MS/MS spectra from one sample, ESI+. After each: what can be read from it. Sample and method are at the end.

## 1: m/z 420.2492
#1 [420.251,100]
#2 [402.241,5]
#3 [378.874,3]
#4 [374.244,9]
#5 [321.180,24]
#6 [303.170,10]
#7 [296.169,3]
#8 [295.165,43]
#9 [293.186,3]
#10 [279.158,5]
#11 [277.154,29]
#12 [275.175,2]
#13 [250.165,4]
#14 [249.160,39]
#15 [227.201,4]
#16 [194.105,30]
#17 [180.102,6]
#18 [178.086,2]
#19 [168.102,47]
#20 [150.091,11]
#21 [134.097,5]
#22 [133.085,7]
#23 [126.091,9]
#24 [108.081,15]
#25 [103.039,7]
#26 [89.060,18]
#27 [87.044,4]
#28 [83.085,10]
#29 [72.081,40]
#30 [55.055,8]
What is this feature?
Composition C22H34N3O5+; not identified further. Observed at 3.5 min.
Assigned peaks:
420.251 C22H34N3O5+ precursor
374.244 C21H32N3O3+ (CH2O2 lost)
321.180 C17H25N2O4+ (C5H9NO lost)
303.170 C17H23N2O3+
295.165 C15H23N2O4+
293.186 C16H25N2O3+
277.154 C15H21N2O3+
275.175 C16H23N2O2+
249.160 C14H21N2O2+
227.201 C14H27O2+
194.105 C10H14N2O2+•
180.102 C10H14NO2+
178.086 C10H12NO2+
168.102 C9H14NO2+
150.091 C9H12NO+
134.097 C9H12N+
126.091 C7H12NO+
108.081 C7H10N+
103.039 C4H7O3+
87.044 C4H7O2+
83.085 C6H11+
72.081 C4H10N+
55.055 C4H7+

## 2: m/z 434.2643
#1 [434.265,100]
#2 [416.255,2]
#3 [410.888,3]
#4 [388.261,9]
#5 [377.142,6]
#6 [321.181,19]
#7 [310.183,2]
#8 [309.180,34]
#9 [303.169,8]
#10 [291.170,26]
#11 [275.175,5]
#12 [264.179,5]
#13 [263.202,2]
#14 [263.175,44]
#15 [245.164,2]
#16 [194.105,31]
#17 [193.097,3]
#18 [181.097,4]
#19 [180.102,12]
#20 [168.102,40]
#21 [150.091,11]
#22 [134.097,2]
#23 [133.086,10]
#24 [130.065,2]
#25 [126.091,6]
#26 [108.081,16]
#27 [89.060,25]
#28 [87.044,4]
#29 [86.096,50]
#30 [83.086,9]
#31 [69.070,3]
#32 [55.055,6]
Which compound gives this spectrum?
Composition C23H36N3O5+; not identified further. Observed at 3.7 min.
Assigned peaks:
434.265 C23H36N3O5+ precursor
416.255 C23H34N3O4+ (H2O lost)
388.261 C22H34N3O3+ (CH2O2 lost)
321.181 C17H25N2O4+
309.180 C16H25N2O4+
303.169 C17H23N2O3+
291.170 C16H23N2O3+
275.175 C16H23N2O2+
263.175 C15H23N2O2+
245.164 C15H21N2O+
194.105 C10H14N2O2+•
193.097 C10H13N2O2+
181.097 C9H13N2O2+
180.102 C10H14NO2+
168.102 C9H14NO2+
150.091 C9H12NO+
134.097 C9H12N+
130.065 C9H8N+
126.091 C7H12NO+
108.081 C7H10N+
87.044 C4H7O2+
86.096 C5H12N+
83.086 C6H11+
69.070 C5H9+
55.055 C4H7+

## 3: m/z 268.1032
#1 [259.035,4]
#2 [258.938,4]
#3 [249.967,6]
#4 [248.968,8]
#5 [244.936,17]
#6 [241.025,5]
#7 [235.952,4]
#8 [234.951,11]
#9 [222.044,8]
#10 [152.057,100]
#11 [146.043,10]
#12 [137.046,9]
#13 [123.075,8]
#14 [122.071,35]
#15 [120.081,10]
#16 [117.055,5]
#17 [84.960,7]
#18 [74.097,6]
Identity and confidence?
Composition C10H14N5O4+; not identified further. Likely class: Purine nucleosides. Observed at 0.4 min.
Assigned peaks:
152.057 C5H6N5O+
137.046 C5H5N4O+
122.071 C6H8N3+
120.081 C8H10N+
117.055 C5H9O3+
Ranked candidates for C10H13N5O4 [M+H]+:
0.11 2'-Deoxyguanosine, N=c1nc(O)c2ncn(C3CC(O)C(CO)O3)c2[nH]1
0.06 Nc1nc(=O)c2ncn(C3OC(CO)CC3O)c2[nH]1
0.05 Oxetanocin G, N=c1nc(O)c2ncn(C3OC(CO)C3CO)c2[nH]1
0.04 5-[6-(hydroxyamino)purin-9-yl]-2-(hydroxymethyl)oxolan-3-ol, OCC1OC(n2cnc3c(NO)ncnc32)CC1O
0.74 something else

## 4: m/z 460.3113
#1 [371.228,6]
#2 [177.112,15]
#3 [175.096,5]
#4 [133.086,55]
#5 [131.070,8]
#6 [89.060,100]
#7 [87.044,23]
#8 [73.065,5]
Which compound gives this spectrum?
Likely formula C20H42O10 ([M+NH4]+, ion C20H46NO10+). Observed at 3.1 min.
Assigned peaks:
371.228 C16H35O9+ (C4H11NO lost)
177.112 C8H17O4+
175.096 C8H15O4+
131.070 C6H11O3+
89.060 C4H9O2+
87.044 C4H7O2+
73.065 C4H9O+
Ranked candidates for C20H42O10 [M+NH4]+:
0.48 OCCOCCOCCOCCOCCCCOCCOCCOCCOCCO
0.08 PEG-10EO, CCOCCOCCOCCOCCOCCOCCOCCOCCOCCO
0.44 something else

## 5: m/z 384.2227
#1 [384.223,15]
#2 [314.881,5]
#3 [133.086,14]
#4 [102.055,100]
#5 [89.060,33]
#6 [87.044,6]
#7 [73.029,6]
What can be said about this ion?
Likely formula C16H33NO9 ([M+H]+, ion C16H34NO9+). Likely class: Carboxylic acids and derivatives. Observed at 2.3 min.
Assigned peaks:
384.223 C16H34NO9+ precursor
102.055 C4H8NO2+
89.060 C4H9O2+
87.044 C4H7O2+
73.029 C3H5O2+
Ranked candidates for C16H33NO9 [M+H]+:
0.24 CNC(=O)OCCOCCOCCOCCOCCOCCOCCO
0.12 NC(=O)COCCOCCOCCOCCOCCOCCOCCO (in silico)
0.64 something else

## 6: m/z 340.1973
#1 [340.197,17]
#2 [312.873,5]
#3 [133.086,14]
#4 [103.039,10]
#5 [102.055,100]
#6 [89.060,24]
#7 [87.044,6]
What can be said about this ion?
Likely formula C14H29NO8 ([M+H]+, ion C14H30NO8+). Observed at 1.6 min.
Assigned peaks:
340.197 C14H30NO8+ precursor
103.039 C4H7O3+
102.055 C4H8NO2+
89.060 C4H9O2+
87.044 C4H7O2+
Ranked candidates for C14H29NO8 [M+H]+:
0.30 NC(=O)COCCOCCOCCOCCOCCOCCO
0.18 CNC(=O)OCCOCCOCCOCCOCCOCCO
0.17 NCC(=O)OCCOCCOCCOCCOCCOCCO
0.35 something else

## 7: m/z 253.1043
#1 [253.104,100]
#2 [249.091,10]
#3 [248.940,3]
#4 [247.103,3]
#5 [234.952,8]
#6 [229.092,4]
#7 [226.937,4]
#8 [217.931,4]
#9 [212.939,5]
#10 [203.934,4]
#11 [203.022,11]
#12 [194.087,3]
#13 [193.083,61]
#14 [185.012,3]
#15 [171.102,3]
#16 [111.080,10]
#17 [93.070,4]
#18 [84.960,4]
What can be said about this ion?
Likely formula C11H18O5 ([M+Na]+, ion C11H18NaO5+). Observed at 3.1 min.
Assigned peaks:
253.104 C11H18NaO5+ precursor
193.083 C9H14NaO3+ (C2H4O2 lost)
171.102 C9H15O3+ (C2H3NaO2 lost)
111.080 C7H11O+
93.070 C7H9+

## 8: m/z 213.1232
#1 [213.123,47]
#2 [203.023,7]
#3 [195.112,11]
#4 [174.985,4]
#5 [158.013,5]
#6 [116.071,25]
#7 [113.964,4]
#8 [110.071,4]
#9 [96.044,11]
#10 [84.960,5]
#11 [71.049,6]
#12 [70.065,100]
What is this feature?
Likely formula C10H16N2O3 ([M+H]+, ion C10H17N2O3+). Observed at 0.4 min.
Assigned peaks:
213.123 C10H17N2O3+ precursor
195.112 C10H15N2O2+ (H2O lost)
116.071 C5H10NO2+ (C5H7NO lost)
96.044 C5H6NO+
71.049 C4H7O+
70.065 C4H8N+

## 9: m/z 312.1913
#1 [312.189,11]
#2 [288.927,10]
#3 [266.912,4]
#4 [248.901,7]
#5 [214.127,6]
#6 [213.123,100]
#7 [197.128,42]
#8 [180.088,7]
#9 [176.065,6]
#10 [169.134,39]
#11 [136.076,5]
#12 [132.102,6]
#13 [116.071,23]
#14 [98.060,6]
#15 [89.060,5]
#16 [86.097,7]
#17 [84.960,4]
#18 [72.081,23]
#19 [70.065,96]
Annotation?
C15H25N3O4, seen as [M+H]+. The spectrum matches Val-pro-pro, NC(C(=O)N1CCCC1C(=O)N1CCCC1C(=O)O)C(C)C (MSI level 2). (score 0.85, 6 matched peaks). Observed at 0.4 min.
Assigned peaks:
312.189 C15H26N3O4+ precursor
213.123 C10H17N2O3+ (piece *N1CCCC1C(=O)N1CCCC1C(=O)O)
197.128 C10H17N2O2+ (piece *C(=O)C1CCCN1C(=O)C(N)C(C)C)
169.134 C9H17N2O+ (piece *C1CCCN1C(=O)C(N)C(C)C)
116.071 C5H10NO2+ (piece *N1CCCC1C(=O)O)
72.081 C4H10N+ valine immonium
70.065 C4H8N+ pyrrolinium (proline/pyrrolidine immonium)

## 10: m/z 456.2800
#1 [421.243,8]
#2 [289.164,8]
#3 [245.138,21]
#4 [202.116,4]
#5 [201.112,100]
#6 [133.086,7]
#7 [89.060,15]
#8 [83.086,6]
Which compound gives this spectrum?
Likely formula C20H38O10 ([M+NH4]+, ion C20H42NO10+). Observed at 3.6 min.
Assigned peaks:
421.243 C20H37O9+ (H2O + NH3 lost)
245.138 C12H21O5+
201.112 C10H17O4+
89.060 C4H9O2+
83.086 C6H11+
Ranked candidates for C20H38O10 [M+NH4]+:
0.18 O=C(O)CCCCCCC(=O)OCCOCCOCCOCCOCCOCCO (in silico)
0.82 something else

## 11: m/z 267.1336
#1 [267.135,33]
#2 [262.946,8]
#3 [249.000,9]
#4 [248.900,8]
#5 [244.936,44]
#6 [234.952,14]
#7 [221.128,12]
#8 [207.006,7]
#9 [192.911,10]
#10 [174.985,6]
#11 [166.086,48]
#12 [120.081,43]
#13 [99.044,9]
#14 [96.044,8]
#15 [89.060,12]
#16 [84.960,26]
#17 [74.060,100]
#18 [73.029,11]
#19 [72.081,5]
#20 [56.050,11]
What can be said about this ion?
Likely formula C13H18N2O4 ([M+H]+, ion C13H19N2O4+). Observed at 1.1 min.
Assigned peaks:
267.135 C13H19N2O4+ precursor
221.128 C12H17N2O2+ (CH2O2 lost)
166.086 C9H12NO2+
120.081 C8H10N+
99.044 C5H7O2+
96.044 C5H6NO+
89.060 C4H9O2+
74.060 C3H8NO+
73.029 C3H5O2+
72.081 C4H10N+
56.050 C3H6N+
Ranked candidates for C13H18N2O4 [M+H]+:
0.21 H-Thr-Phe-OH, CC(O)C(N)C(=O)NC(Cc1ccccc1)C(=O)O
0.79 something else

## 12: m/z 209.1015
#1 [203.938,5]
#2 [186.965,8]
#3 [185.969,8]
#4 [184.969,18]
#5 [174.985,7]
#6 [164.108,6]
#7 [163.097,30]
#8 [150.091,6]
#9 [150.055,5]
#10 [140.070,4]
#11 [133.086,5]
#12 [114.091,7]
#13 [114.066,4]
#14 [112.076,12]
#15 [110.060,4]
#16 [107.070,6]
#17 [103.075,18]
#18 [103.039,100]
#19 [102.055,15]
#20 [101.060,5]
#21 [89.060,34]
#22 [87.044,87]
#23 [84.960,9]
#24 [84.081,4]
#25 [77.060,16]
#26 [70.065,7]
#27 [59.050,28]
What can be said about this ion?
Composition C8H17O6+; not identified further. Observed at 0.4 min.
Assigned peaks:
163.097 C7H15O4+ (CH2O2 lost)
107.070 C4H11O3+
103.075 C5H11O2+
103.039 C4H7O3+
101.060 C5H9O2+
89.060 C4H9O2+
87.044 C4H7O2+
77.060 C3H9O2+
59.050 C3H7O+

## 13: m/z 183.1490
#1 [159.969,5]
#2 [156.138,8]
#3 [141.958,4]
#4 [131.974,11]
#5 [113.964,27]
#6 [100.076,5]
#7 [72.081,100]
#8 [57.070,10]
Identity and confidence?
Likely formula C10H18N2O ([M+H]+, ion C10H19N2O+). Observed at 3.1 min.
Assigned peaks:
156.138 C9H18NO+ (HCN lost)
100.076 C5H10NO+ (C5H9N lost)
72.081 C4H10N+
57.070 C4H9+

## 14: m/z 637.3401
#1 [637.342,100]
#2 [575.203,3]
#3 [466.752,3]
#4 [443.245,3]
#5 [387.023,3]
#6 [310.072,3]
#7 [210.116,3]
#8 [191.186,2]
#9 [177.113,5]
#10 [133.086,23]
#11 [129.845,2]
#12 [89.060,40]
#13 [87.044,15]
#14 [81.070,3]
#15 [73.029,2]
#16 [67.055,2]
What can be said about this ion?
Likely formula C28H54O14 ([M+Na]+, ion C28H54NaO14+). This ion alone may not settle the call. Observed at 3.9 min.
Assigned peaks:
637.342 C28H54NaO14+ precursor
177.113 C8H17O4+
89.060 C4H9O2+
87.044 C4H7O2+
81.070 C6H9+
73.029 C3H5O2+
67.055 C5H7+

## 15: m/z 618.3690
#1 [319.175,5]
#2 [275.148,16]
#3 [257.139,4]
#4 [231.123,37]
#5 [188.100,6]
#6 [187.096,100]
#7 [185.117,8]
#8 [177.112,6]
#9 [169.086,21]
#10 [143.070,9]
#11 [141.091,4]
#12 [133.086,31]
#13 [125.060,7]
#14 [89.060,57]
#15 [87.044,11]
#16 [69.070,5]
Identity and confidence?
Likely formula C27H52O14 ([M+NH4]+, ion C27H56NO14+). Observed at 3.6 min.
Assigned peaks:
319.175 C15H27O7+
275.148 C13H23O6+
257.139 C13H21O5+
231.123 C11H19O5+
187.096 C9H15O4+
185.117 C10H17O3+
177.112 C8H17O4+
169.086 C9H13O3+
143.070 C7H11O3+
141.091 C8H13O2+
125.060 C7H9O2+
89.060 C4H9O2+
87.044 C4H7O2+
69.070 C5H9+
Ranked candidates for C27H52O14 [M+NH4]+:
0.16 O=C(O)CCCCCC(=O)OCCOCCOCCOCCOCCOCCOCCOCCOCCOCCO (in silico)
0.84 something else

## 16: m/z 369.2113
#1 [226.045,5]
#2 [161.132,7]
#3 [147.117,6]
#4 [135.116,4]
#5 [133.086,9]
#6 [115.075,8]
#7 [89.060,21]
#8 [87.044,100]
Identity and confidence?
Likely formula C16H32O9 ([M+H]+, ion C16H33O9+). Observed at 2.8 min.
Assigned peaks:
161.132 C12H17+
147.117 C11H15+
135.116 C10H15+
115.075 C6H11O2+
89.060 C4H9O2+
87.044 C4H7O2+
Ranked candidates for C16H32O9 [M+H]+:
0.13 CC(=O)OCCOCCOCCOCCOCCOCCOCCO (in silico)
0.03 OCCOCCOCCOC=COCCOCCOCCOCCO (in silico)
0.84 something else

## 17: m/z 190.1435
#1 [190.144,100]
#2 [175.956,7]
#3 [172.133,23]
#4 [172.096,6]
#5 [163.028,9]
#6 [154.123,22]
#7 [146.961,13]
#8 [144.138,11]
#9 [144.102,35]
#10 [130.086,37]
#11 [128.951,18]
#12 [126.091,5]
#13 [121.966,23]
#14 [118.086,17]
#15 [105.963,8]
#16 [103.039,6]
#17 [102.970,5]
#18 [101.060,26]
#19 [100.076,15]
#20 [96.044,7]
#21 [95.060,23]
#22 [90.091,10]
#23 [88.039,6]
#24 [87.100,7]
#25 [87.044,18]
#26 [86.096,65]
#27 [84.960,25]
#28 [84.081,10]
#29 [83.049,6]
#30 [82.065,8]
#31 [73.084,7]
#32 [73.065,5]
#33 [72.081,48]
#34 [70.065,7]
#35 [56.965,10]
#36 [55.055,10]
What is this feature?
Likely formula C9H19NO3 ([M+H]+, ion C9H20NO3+). Observed at 0.4 min.
Assigned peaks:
190.144 C9H20NO3+ precursor
172.133 C9H18NO2+ (H2O lost)
154.123 C9H16NO+ (2 H2O lost)
144.138 C8H18NO+ (CH2O2 lost)
144.102 C7H14NO2+ (C2H6O lost)
130.086 C6H12NO2+ (C3H8O lost)
126.091 C7H12NO+ (C2H8O2 lost)
118.086 C5H12NO2+ (C4H8O lost)
103.039 C4H7O3+ (C5H13N lost)
101.060 C5H9O2+ (C4H11NO lost)
100.076 C5H10NO+ (C4H10O2 lost)
96.044 C5H6NO+ (C4H14O2 lost)
90.091 C4H12NO+
88.039 C3H6NO2+
87.044 C4H7O2+
86.096 C5H12N+
84.081 C5H10N+
83.049 C5H7O+
82.065 C5H8N+
73.065 C4H9O+
72.081 C4H10N+
70.065 C4H8N+
55.055 C4H7+
Ranked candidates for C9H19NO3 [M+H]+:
0.07 2-(2-hydroxybutylamino)-3-methylbutanoic acid, CCC(O)CNC(C(=O)O)C(C)C
0.06 CC(C)C(NC(C)(C)CO)C(=O)O
0.05 2-(3-hydroxybutan-2-ylamino)-3-methylbutanoic acid, CC(C)C(NC(C)C(C)O)C(=O)O
0.03 2-(3-hydroxybutan-2-ylamino)pentanoic acid, CCCC(NC(C)C(C)O)C(=O)O
0.79 something else

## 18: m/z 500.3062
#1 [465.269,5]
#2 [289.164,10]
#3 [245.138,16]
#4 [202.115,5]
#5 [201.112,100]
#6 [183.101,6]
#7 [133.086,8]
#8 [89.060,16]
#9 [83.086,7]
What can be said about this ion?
Likely formula C22H42O11 ([M+NH4]+, ion C22H46NO11+). Observed at 3.6 min.
Assigned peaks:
465.269 C22H41O10+ (H2O + NH3 lost)
245.138 C12H21O5+
201.112 C10H17O4+
183.101 C10H15O3+
89.060 C4H9O2+
83.086 C6H11+

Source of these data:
Sample origin: Homo sapiens
Mass spectrometer: Q Exactive
Study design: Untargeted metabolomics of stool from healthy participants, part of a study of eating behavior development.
Method: C18 RP-UHPLC, Q Exactive, positive mode
Material: stool
Clinical group: healthy
Extract: ethanol-water (9:1)
Title: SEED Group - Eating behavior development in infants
Tags: Metabolomics
